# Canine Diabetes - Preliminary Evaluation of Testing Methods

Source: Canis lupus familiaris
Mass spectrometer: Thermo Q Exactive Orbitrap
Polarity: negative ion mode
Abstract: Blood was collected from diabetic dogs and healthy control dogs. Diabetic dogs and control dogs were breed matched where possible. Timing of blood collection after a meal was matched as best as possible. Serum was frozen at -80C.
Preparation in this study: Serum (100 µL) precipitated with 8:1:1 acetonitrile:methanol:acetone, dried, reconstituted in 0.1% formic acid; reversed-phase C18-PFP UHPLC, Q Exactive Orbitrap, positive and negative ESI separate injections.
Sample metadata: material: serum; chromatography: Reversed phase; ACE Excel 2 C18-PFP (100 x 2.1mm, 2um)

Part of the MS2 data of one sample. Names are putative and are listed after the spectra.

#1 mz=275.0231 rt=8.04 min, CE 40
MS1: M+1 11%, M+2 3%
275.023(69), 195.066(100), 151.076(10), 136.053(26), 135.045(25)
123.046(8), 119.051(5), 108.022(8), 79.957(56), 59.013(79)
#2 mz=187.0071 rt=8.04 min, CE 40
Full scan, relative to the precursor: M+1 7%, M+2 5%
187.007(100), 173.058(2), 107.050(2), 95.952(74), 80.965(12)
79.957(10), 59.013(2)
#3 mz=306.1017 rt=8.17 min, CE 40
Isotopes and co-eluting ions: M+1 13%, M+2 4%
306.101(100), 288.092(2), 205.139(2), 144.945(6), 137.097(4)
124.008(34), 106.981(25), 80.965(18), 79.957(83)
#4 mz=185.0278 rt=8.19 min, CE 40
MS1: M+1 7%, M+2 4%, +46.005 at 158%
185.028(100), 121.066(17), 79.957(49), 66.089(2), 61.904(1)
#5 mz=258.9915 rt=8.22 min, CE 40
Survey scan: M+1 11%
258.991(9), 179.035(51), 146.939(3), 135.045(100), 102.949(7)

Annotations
1 (275.0231): Fragment formulas: 195.066 C10H11O4-, 59.013 C2H3O2-. Dihydro-ferulic acid sulfate, C10H12O7S, [M-H]-, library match (level 2). SMILES COc1cc(CCC(=O)O)ccc1OS(=O)(=O)O
2 (187.0071): Ion C7H7O4S-, likely [M-H]- of C7H8O4S; structure open.
Possible structures for C7H8O4S [M-H]- (probability): Benzyl alcohol sulphate, O=S(=O)(O)OCc1ccccc1 20%; something else 80%
3 (306.1017): Ion C12H20NO6S-, likely [M-H]- of C12H21NO6S; structure open.
4 (185.0278): Ion formula C8H9O3S-; adduct and structure open. This ion alone may not settle the call.
5 (258.9915): Fragments: 179.035 C9H7O4-, 135.045 C8H7O2-. Ion C9H7O7S-, likely [M-H]- of C9H8O7S; structure open. Class: Cinnamic acids and derivatives.
